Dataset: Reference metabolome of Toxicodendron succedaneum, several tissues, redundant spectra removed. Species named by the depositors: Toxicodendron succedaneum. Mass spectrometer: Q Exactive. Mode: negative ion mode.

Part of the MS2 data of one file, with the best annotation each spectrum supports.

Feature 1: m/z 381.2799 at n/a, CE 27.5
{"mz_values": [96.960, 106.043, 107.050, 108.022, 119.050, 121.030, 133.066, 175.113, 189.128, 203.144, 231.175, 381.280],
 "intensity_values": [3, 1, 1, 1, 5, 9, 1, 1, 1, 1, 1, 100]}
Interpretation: C26H37O2-; most likely C26H38O2 as [M-H]-. No structure assigned.
Peak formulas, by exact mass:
107.050 = C7H7O-
119.050 = C8H7O-
121.030 = C7H5O2-
133.066 = C9H9O-
175.113 = C12H15O-
189.128 = C13H17O-
203.144 = C14H19O-
381.280 = precursor
Candidates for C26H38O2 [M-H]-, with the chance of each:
Oc1cccc(CCCCCCCCCCCCCCc2cccc(O)c2)c1 (in silico), p=0.21
something else, p=0.79

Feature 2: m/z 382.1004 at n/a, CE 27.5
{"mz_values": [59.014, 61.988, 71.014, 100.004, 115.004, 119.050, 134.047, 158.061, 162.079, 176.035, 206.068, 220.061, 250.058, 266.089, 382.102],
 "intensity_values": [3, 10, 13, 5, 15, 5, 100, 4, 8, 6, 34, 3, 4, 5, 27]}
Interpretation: Formula C14H17N5O8, ion [M-H]-. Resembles S-N6-succinyladenosine (O=C(O)CC(Nc1ncnc2c1ncn2C1OC(CO)C(O)C1O)C(=O)O) but not peak for peak; possibly an isomer.
Peak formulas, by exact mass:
71.014 = C3H3O2-
115.004 = C4H3O4-
134.047 = C5H4N5-
162.079 = C7H8N5-
206.068 = C8H8N5O2-
250.058 = C9H8N5O4-
382.102 = precursor

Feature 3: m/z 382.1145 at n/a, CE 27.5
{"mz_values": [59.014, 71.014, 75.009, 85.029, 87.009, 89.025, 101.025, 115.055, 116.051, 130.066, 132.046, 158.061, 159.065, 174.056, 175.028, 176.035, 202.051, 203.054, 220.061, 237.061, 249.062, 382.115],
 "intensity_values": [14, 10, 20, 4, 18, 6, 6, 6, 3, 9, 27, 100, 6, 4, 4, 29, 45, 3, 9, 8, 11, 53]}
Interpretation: C17H20NO9-; most likely C17H21NO9 as [M-H]-. No structure assigned.
Peak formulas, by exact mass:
59.014 = C2H3O2-
71.014 = C3H3O2-
75.009 = C2H3O3-
87.009 = C3H3O3-
89.025 = C3H5O3-
101.025 = C4H5O3-
115.055 = C9H7-
130.066 = C9H8N-
132.046 = C8H6NO-
158.061 = C10H8NO-
174.056 = C10H8NO2-
176.035 = C9H6NO3-
202.051 = C11H8NO3-
220.061 = C11H10NO4-
237.061 = C8H13O8-
249.062 = C9H13O8-
382.115 = precursor
Candidates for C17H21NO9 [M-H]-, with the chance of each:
O=C(O)C(Cc1c[nH]c2ccc(O)cc12)OC1OC(CO)C(O)C(O)C1O (in silico), p=0.09
O=C(O)C(CC1C(=O)Nc2ccccc21)OC1OC(CO)C(O)C(O)C1O (in silico), p=0.03
something else, p=0.88

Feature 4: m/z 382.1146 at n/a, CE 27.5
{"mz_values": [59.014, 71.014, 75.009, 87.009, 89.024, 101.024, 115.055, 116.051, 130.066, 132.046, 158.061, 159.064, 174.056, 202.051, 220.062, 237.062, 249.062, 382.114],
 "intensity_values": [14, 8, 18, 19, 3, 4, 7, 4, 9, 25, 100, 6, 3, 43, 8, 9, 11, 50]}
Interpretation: C17H20NO9-; most likely C17H21NO9 as [M-H]-. No structure assigned.
Peak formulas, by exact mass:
59.014 = C2H3O2-
71.014 = C3H3O2-
75.009 = C2H3O3-
87.009 = C3H3O3-
101.024 = C4H5O3-
115.055 = C9H7-
130.066 = C9H8N-
132.046 = C8H6NO-
158.061 = C10H8NO-
202.051 = C11H8NO3-
220.062 = C11H10NO4-
237.062 = C8H13O8-
249.062 = C9H13O8-
382.114 = precursor
Candidates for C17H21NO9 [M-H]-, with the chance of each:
O=C(O)C(Cc1c[nH]c2ccc(O)cc12)OC1OC(CO)C(O)C(O)C1O (in silico), p=0.09
O=C(O)C(CC1C(=O)Nc2ccccc21)OC1OC(CO)C(O)C(O)C1O (in silico), p=0.03
something else, p=0.88

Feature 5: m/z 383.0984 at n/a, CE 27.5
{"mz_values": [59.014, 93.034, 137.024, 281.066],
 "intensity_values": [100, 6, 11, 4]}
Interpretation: C17H19O10-; most likely C17H20O10 as [M-H]-. No structure assigned.
Peak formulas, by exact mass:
59.014 = C2H3O2-
93.034 = C6H5O-
137.024 = C7H5O3-

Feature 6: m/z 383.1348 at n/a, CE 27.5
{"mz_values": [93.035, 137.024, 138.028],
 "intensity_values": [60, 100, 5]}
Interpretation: C18H23O9-; most likely C18H24O9 as [M-H]-. No structure assigned.
Peak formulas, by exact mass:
93.035 = C6H5O-
137.024 = C7H5O3-
Candidates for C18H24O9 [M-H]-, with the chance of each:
CC(=CCOC(=O)c1ccccc1O)COC1OC(CO)C(O)C(O)C1O, p=0.09
CC(=CCOC1OC(CO)C(O)C(O)C1O)COC(=O)c1ccc(O)cc1, p=0.06
something else, p=0.85

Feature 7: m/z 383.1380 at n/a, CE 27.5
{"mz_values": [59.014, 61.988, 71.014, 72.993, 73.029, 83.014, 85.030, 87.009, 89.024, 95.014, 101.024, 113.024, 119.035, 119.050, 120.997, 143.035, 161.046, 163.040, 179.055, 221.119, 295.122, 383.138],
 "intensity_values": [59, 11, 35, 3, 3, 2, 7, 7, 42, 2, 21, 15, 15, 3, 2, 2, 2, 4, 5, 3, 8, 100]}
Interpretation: Composition C15H27O9S-; not identified further.
Peak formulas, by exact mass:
59.014 = C2H3O2-
71.014 = C3H3O2-
72.993 = C2HO3-
73.029 = C3H5O2-
83.014 = C4H3O2-
85.030 = C4H5O2-
87.009 = C3H3O3-
89.024 = C3H5O3-
101.024 = C4H5O3-
113.024 = C5H5O3-
119.035 = C4H7O4-
119.050 = C8H7O-
161.046 = C6H9O5-
163.040 = C9H7O3-
179.055 = C6H11O6-
221.119 = C13H17O3-
295.122 = C12H23O6S- (loss of C3H4O3)
383.138 = precursor

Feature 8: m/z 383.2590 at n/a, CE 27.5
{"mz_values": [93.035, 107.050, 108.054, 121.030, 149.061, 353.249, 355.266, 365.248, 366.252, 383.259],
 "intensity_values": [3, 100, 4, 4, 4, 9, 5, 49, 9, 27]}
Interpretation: C25H35O3-; most likely C25H36O3 as [M-H]-. No structure assigned.
Peak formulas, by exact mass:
107.050 = C7H7O-
353.249 = C24H33O2- (loss of CH2O)
355.266 = C24H35O2- (loss of CO)
365.248 = C25H33O2- (loss of H2O)
383.259 = precursor
Candidates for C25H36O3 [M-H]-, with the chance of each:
O=C(CCCCCCCC=CCC=CCC=CCCO)Cc1cccc(O)c1 (in silico), p=0.19
something else, p=0.81

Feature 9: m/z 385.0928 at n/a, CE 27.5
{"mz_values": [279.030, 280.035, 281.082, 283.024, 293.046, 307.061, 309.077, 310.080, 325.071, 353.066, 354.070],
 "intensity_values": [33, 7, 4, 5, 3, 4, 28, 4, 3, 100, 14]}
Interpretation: C20H17O8-; most likely C20H18O8 as [M-H]-. No structure assigned.
Peak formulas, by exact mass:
281.082 = C17H13O4-
309.077 = C18H13O5- (loss of C2H4O3)
353.066 = C19H13O7- (loss of CH4O)

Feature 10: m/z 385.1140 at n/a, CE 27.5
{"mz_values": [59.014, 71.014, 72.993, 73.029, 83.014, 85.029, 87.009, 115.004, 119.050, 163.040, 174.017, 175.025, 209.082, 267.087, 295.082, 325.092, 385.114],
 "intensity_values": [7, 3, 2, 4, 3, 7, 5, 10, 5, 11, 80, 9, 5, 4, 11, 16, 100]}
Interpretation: Composition C17H21O10-; not identified further.
Peak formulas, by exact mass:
59.014 = C2H3O2-
71.014 = C3H3O2-
73.029 = C3H5O2-
83.014 = C4H3O2-
85.029 = C4H5O2-
87.009 = C3H3O3-
115.004 = C4H3O4-
119.050 = C8H7O-
163.040 = C9H7O3-
174.017 = C6H6O6-•
175.025 = C6H7O6-
209.082 = C11H13O4-
267.087 = C13H15O6-
325.092 = C15H17O8- (loss of C2H4O2)
385.114 = precursor

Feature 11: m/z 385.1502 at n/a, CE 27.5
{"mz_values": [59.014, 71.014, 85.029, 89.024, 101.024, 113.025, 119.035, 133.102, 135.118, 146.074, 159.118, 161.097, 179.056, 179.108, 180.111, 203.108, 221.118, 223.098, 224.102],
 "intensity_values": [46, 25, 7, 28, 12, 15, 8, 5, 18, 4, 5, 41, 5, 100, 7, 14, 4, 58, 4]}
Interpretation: C18H25O9-; most likely C18H26O9 as [M-H]-. No structure assigned.
Peak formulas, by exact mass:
59.014 = C2H3O2-
71.014 = C3H3O2-
85.029 = C4H5O2-
89.024 = C3H5O3-
101.024 = C4H5O3-
113.025 = C5H5O3-
119.035 = C4H7O4-
133.102 = C10H13-
135.118 = C10H15-
159.118 = C12H15-
161.097 = C11H13O-
179.056 = C6H11O6-
179.108 = C11H15O2-
203.108 = C13H15O2-
223.098 = C12H15O4-

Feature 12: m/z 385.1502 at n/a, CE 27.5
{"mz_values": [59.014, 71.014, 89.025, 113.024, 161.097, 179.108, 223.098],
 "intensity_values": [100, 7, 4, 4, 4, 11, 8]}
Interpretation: C18H25O9-; most likely C18H26O9 as [M-H]-. No structure assigned.
Peak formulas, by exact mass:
59.014 = C2H3O2-
71.014 = C3H3O2-
89.025 = C3H5O3-
161.097 = C11H13O-
179.108 = C11H15O2-
223.098 = C12H15O4-

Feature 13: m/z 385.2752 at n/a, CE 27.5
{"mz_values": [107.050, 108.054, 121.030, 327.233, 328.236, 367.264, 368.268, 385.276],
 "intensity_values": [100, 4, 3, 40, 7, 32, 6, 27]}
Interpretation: C25H37O3-; most likely C25H38O3 as [M-H]-. No structure assigned.
Peak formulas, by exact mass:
107.050 = C7H7O-
327.233 = C22H31O2- (loss of C3H6O)
367.264 = C25H35O2- (loss of H2O)
385.276 = precursor

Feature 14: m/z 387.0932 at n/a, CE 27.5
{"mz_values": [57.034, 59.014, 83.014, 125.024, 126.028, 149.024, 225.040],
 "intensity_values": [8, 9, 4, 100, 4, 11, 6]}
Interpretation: C16H19O11-; most likely C16H20O11 as [M-H]-. No structure assigned.
Peak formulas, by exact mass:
57.034 = C3H5O-
59.014 = C2H3O2-
83.014 = C4H3O2-
125.024 = C6H5O3-
149.024 = C8H5O3-
225.040 = C10H9O6-

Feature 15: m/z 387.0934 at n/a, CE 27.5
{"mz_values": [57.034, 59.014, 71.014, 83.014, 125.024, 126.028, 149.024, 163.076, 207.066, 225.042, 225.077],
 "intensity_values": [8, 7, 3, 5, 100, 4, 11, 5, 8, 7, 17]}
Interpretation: C16H19O11-; most likely C16H20O11 as [M-H]-. No structure assigned.
Peak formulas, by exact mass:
57.034 = C3H5O-
59.014 = C2H3O2-
83.014 = C4H3O2-
125.024 = C6H5O3-
149.024 = C8H5O3-
163.076 = C10H11O2-
207.066 = C11H11O4-
225.042 = C10H9O6-
225.077 = C11H13O5-

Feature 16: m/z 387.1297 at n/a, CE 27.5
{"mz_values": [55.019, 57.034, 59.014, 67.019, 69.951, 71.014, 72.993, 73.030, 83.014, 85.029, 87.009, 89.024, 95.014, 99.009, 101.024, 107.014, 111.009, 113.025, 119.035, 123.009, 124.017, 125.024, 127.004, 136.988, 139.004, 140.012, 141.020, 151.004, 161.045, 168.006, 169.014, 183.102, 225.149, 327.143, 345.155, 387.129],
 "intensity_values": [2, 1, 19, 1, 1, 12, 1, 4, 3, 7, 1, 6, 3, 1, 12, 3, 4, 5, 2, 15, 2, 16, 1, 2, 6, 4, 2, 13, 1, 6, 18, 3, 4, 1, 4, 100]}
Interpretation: C17H23O10-; most likely C17H24O10 as [M-H]-. No structure assigned.
Peak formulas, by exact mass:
55.019 = C3H3O-
57.034 = C3H5O-
59.014 = C2H3O2-
67.019 = C4H3O-
71.014 = C3H3O2-
72.993 = C2HO3-
73.030 = C3H5O2-
83.014 = C4H3O2-
85.029 = C4H5O2-
87.009 = C3H3O3-
89.024 = C3H5O3-
95.014 = C5H3O2-
99.009 = C4H3O3-
101.024 = C4H5O3-
111.009 = C5H3O3-
113.025 = C5H5O3-
119.035 = C4H7O4-
124.017 = C6H4O3-•
125.024 = C6H5O3-
127.004 = C5H3O4-
140.012 = C6H4O4-•
141.020 = C6H5O4-
161.045 = C6H9O5-
168.006 = C7H4O5-•
169.014 = C7H5O5-
183.102 = C10H15O3-
225.149 = C13H21O3-
387.129 = precursor

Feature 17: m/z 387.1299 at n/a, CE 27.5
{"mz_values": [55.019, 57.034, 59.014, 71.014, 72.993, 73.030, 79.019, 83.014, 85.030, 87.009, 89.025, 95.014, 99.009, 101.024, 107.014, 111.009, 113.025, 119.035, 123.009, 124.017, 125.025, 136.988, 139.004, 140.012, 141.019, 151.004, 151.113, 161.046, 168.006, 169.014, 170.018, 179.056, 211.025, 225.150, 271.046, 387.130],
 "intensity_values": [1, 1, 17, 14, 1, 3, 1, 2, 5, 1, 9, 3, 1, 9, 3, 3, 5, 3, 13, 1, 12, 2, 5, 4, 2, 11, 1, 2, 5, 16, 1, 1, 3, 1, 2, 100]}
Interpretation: C17H23O10-; most likely C17H24O10 as [M-H]-. No structure assigned.
Peak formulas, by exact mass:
55.019 = C3H3O-
57.034 = C3H5O-
59.014 = C2H3O2-
71.014 = C3H3O2-
72.993 = C2HO3-
73.030 = C3H5O2-
79.019 = C5H3O-
83.014 = C4H3O2-
85.030 = C4H5O2-
87.009 = C3H3O3-
89.025 = C3H5O3-
95.014 = C5H3O2-
99.009 = C4H3O3-
101.024 = C4H5O3-
111.009 = C5H3O3-
113.025 = C5H5O3-
119.035 = C4H7O4-
125.025 = C6H5O3-
140.012 = C6H4O4-•
141.019 = C6H5O4-
151.113 = C10H15O-
161.046 = C6H9O5-
168.006 = C7H4O5-•
169.014 = C7H5O5-
179.056 = C6H11O6-
211.025 = C9H7O6-
225.150 = C13H21O3-
271.046 = C11H11O8-
387.130 = precursor

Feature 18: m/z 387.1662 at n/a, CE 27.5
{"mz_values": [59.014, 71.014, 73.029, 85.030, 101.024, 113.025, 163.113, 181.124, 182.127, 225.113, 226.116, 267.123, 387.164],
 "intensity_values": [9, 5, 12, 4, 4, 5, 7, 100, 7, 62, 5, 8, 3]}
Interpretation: Tentative composition C18H27O9-.
Peak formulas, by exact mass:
59.014 = C2H3O2-
71.014 = C3H3O2-
73.029 = C3H5O2-
113.025 = C5H5O3-
163.113 = C11H15O-
181.124 = C11H17O2-
225.113 = C12H17O4-
387.164 = precursor
